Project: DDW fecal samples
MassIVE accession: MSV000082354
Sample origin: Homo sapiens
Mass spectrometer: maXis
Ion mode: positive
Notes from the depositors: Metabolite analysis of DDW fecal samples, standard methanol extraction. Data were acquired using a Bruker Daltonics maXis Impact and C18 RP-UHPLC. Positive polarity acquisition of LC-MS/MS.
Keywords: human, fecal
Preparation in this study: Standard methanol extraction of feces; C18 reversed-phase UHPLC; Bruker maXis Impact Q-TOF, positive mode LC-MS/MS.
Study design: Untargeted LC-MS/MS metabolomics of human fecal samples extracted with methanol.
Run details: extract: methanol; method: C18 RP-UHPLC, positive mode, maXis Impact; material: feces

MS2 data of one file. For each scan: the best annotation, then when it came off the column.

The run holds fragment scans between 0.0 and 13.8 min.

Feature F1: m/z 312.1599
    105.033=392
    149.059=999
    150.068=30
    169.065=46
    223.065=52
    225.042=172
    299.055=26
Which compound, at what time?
Ion formula C19H22NO3+; adduct and structure open. Confidence 0.96. It comes off at 6.59 min.
Peaks:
- 105.033: C7H5O+
- 149.059: C9H9O2+
- 169.065: C12H9O+

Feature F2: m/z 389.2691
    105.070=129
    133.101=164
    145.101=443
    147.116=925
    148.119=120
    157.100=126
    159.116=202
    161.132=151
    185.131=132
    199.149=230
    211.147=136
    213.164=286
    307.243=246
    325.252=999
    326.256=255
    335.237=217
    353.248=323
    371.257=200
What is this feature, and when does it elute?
Ion formula C24H37O4+; adduct and structure open. Class: Steroids and steroid derivatives. Confidence 1.00. It comes off at 6.20 min.
Peaks:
- 105.070: C8H9+
- 133.101: C10H13+
- 145.101: C11H13+
- 147.116: C11H15+
- 157.100: C12H13+
- 159.116: C12H15+
- 161.132: C12H17+
- 185.131: C14H17+
- 199.149: C15H19+
- 211.147: C16H19+
- 213.164: C16H21+
- 307.243: C23H31+ (loss of CH6O4)
- 325.252: C23H33O+ (loss of CH2O2 + H2O)
- 335.237: C24H31O+ (loss of 3 H2O)
- 353.248: C24H33O2+ (loss of 2 H2O)
- 371.257: C24H35O3+ (loss of H2O)

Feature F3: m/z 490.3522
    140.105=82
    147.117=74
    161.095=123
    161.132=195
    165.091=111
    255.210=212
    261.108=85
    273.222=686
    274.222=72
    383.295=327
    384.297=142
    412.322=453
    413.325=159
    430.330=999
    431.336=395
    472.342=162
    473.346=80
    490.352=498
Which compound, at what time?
C29H48NO5+; most likely C29H47NO5 as [M+H]+. No structure assigned. Class: Steroids and steroid derivatives. Confidence 0.93. It comes off at 5.13 min.
Chance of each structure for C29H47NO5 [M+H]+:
- CC(=O)OC1CC(CO)CNC12OC1CC3C4CCC5CC(O)CCC5(C)C4CCC3(C)C1C2C (in silico) 0.15
- CC(=O)OC1CCC2(C)C(CCC3C2CCC2(C)C3CC3OC4(NCC(CO)CC4O)C(C)C32)C1 (in silico) 0.03
- none of these 0.82
Peaks:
- 140.105: C8H14NO+
- 147.117: C11H15+
- 161.095: C11H13O+
- 161.132: C12H17+
- 165.091: C10H13O2+
- 255.210: C19H27+
- 273.222: C19H29O+
- 383.295: C26H39O2+
- 412.322: C27H42NO2+ (loss of C2H6O3)
- 430.330: C27H44NO3+ (loss of C2H4O2)
- 472.342: C29H46NO4+ (loss of H2O)
- 490.352: C29H48NO5+ precursor

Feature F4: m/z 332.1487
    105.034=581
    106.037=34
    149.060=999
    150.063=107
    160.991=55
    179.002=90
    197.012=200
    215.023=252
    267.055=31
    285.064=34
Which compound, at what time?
Ion formula C18H22NO5+; adduct and structure open. Class: Benzene and substituted derivatives. Confidence 1.00. It comes off at 6.51 min.
Peaks:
- 105.034: C7H5O+
- 149.060: C9H9O2+

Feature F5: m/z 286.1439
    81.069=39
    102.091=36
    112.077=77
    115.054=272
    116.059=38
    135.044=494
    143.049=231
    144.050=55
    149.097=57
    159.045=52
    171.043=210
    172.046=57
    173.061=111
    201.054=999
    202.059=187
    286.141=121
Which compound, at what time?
[M+H]+, C17H19NO3, O=C(C=CC=Cc1ccc2c(c1)OCO2)N1CCCCC1, Piperine [level 2]. Belongs to Alkaloids and derivatives. It comes off at 5.98 min.
Peaks:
- 112.077: C6H10NO+ (*C(=O)N1CCCCC1)
- 115.054: C9H7+
- 135.044: C8H7O2+
- 143.049: C10H7O+
- 159.045: C10H7O2+
- 171.043: C11H7O2+
- 173.061: C11H9O2+ (*C=CC=Cc1ccc2c(c1)OCO2)
- 201.054: C12H9O3+ (*C(=O)C=CC=Cc1ccc2c(c1)OCO2)
- 286.141: C17H20NO3+ precursor

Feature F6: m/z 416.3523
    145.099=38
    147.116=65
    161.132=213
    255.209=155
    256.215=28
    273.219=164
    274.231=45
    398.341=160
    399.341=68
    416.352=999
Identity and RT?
Tentative: Tomatidine (C27H45NO2, [M+H]+), C1C(O)CCC2(C)C1CCC1C2CCC2(C)C1CC1OC3(CCC(C)CN3)C(C)C12, or a close isomer. (Steroids and steroid derivatives). It comes off at 5.52 min.
Peaks:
- 161.132: C12H17+
- 255.209: C19H27+
- 273.219: C19H29O+
- 398.341: C27H44NO+ (loss of H2O)
- 416.352: C27H46NO2+ precursor

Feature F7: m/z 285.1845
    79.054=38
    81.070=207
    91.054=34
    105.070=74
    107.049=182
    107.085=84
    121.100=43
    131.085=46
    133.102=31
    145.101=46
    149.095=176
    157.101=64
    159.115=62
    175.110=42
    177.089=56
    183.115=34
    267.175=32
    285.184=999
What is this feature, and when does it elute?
Ion formula C19H25O2+; adduct and structure open. Confidence 0.99. It comes off at 5.92 min.
Peaks:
- 79.054: C6H7+
- 81.070: C6H9+
- 91.054: C7H7+
- 105.070: C8H9+
- 107.049: C7H7O+
- 107.085: C8H11+
- 121.100: C9H13+
- 131.085: C10H11+
- 133.102: C10H13+
- 145.101: C11H13+
- 149.095: C10H13O+
- 157.101: C12H13+
- 159.115: C12H15+
- 175.110: C12H15O+
- 177.089: C11H13O2+
- 183.115: C14H15+
- 267.175: C19H23O+ (loss of H2O)
- 285.184: C19H25O2+ precursor
